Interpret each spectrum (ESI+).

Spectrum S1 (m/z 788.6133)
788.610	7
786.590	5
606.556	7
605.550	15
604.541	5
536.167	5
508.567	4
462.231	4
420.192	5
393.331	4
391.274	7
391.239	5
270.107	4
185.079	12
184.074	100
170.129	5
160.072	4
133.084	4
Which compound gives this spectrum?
Level 3: PC 36:1 | C44H86NO8P | [M+H]+. It comes off at 452 s.
Annotated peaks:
- 788.610 precursor
- 605.550 C39H73O4+

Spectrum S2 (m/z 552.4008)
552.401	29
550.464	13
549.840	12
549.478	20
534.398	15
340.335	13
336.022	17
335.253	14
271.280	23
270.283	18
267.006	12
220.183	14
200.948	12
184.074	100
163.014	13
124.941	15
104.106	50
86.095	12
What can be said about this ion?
[M+H]+ of LPC 20:0, C28H58NO7P (rule-based lipid annotation). The spectrum gives chain length, not branching or attachment site. It comes off at 494 s.
Annotated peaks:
- 552.401 precursor
- 104.106 C5H14NO+

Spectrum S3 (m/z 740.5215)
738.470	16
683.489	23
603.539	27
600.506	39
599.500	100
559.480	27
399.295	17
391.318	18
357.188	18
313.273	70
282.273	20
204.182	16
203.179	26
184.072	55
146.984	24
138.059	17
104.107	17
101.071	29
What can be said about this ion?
Ion formula C41H75NO8P+; adduct and structure open. Class: Glycerophospholipids. (p = 0.99). It comes off at 523 s.
Annotated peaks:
- 683.489 C38H70NO7P+•
- 599.500 C39H67O4+
- 391.318 C25H43O3+
- 313.273 C19H37O3+
- 203.179 C15H23+
- 146.984 C4H4O4P+
- 104.107 C5H14NO+

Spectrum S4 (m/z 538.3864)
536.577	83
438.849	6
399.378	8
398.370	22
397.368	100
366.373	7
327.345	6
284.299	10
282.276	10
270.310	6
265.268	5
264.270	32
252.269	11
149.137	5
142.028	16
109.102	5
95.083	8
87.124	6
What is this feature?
[M+H]+ of LPE 22:0, C27H56NO7P (rule-based lipid annotation). It comes off at 531 s.
Annotated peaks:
- 397.368 C25H49O3+
- 366.373 C24H48NO+
- 264.270 C18H34N+
- 252.269 C17H34N+
- 109.102 C8H13+

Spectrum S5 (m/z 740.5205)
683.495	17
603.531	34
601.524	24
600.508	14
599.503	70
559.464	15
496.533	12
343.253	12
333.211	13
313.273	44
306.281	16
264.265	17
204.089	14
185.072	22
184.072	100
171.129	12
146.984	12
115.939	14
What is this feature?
Ion formula C41H75NO8P+; adduct and structure open. Class: Glycerophospholipids. (p = 0.91). It comes off at 571 s.
Annotated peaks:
- 603.531 C39H71O4+
- 599.503 C39H67O4+
- 333.211 C23H27NO+•
- 313.273 C19H37O3+
- 306.281 C20H36NO+
- 146.984 C4H4O4P+

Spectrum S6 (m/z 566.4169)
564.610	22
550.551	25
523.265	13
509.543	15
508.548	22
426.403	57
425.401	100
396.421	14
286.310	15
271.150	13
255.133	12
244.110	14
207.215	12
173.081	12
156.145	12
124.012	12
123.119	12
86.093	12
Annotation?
[M+H]+ of LPE 24:0, C29H60NO7P (rule-based lipid annotation). It comes off at 578 s.
Annotated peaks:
- 425.401 C27H53O3+
- 396.421 C26H54NO+
- 286.310 C18H40NO+
- 244.110 C11H19NO3P+
- 173.081 C8H13O4+

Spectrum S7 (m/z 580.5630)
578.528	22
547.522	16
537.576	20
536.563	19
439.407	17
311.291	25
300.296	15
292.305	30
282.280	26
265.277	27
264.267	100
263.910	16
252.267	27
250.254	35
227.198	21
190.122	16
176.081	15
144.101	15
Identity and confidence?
ceramide; Cer 37:1;O2; C37H73NO3; [M+H]+. It comes off at 621 s.
Annotated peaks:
- 282.280 C18H36NO+
- 264.267 C18H34N+
- 252.267 C17H34N+
- 250.254 C17H32N+
- 144.101 C7H14NO2+

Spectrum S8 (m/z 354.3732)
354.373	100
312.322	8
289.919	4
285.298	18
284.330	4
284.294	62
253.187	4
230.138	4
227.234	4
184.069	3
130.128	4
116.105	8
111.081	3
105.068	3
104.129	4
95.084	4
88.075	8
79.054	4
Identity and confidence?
C23H48NO+; most likely C23H47NO as [M+H]+. No structure assigned. (p = 0.97). It comes off at 625 s.
Annotated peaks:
- 354.373 precursor
- 284.330 C19H42N+ (loss of C4H6O)
- 284.294 C18H38NO+ (loss of C5H10)
- 111.081 C7H11O+
- 88.075 C4H10NO+
- 79.054 C6H7+
Structure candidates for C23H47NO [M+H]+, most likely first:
- N-(3-methylbutyl)octadecanamide, CCCCCCCCCCCCCCCCCC(=O)NCCC(C)C, p=0.07
- amylamine-C18:0, CCCCCCCCCCCCCCCCCC(=O)NCCCCC, p=0.06
- other, p=0.87

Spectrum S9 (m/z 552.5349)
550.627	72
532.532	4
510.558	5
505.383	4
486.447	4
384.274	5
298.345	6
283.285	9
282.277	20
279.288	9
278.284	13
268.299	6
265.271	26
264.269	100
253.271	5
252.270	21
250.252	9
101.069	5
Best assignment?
Level 3: Cer 18:1;O2/17:0 | C35H69NO3 | [M+H]+. It comes off at 630 s.
Annotated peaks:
- 298.345 C20H44N+
- 282.277 C18H36NO+
- 278.284 C19H36N+
- 268.299 C18H38N+
- 264.269 C18H34N+
- 250.252 C17H32N+

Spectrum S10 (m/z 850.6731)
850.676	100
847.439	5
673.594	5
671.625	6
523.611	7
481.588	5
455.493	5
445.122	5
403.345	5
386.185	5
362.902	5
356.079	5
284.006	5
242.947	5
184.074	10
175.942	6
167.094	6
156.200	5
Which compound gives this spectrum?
ether phosphatidylcholine; PC O-42:5; C50H92NO7P; [M+H]+. It comes off at 693 s.
Annotated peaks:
- 850.676 precursor
- 403.345 C26H45NO2+•
- 167.094 C9H13NO2+•

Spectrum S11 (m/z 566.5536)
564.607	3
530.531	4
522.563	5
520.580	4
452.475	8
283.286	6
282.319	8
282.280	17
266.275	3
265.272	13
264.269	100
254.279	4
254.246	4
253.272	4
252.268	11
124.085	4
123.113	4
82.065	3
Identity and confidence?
Head-group and chain ions give ceramide: Cer 18:1;O2/18:0, C36H71NO3, [M+H]+. It comes off at 716 s.
Annotated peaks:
- 530.531 C36H68NO+ (loss of 2 H2O)
- 522.563 C35H72NO+ (loss of CO2)
- 282.280 C18H36NO+
- 264.269 C18H34N+
- 254.246 C16H32NO+
- 252.268 C17H34N+

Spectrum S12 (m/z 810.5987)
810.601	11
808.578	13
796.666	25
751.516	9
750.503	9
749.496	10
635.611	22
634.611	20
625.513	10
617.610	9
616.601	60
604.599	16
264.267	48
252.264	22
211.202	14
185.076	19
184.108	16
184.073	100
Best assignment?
Lipid: PC 38:4 (C46H84NO8P, [M+H]+). Only the total of carbons and double bonds is known. It comes off at 732 s.
Annotated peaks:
- 810.601 precursor
- 635.611 C45H79O+
- 634.611 C41H80NO3+
- 625.513 C34H74O7P+
- 616.601 C41H78NO2+
- 604.599 C40H78NO2+
- 264.267 C18H34N+

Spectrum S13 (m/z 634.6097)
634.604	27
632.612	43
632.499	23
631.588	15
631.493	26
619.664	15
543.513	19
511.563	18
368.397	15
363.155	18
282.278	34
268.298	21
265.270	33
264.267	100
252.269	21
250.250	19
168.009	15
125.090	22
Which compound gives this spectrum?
[M+H]+ of Cer 18:1;O2/23:1, C41H79NO3 (rule-based lipid annotation). Double-bond positions are not determined. It comes off at 740 s.
Annotated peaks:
- 282.278 C18H36NO+
- 268.298 C18H38N+
- 264.267 C18H34N+
- 252.269 C17H34N+

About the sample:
Source given for the study: Pseudomonas aeruginosa group
MS platform: maXis
Setting: pH 8.5
Health: cystic fibrosis
Material: sputum culture in artificial CF medium
Project: WinCF pH Experiments
Repository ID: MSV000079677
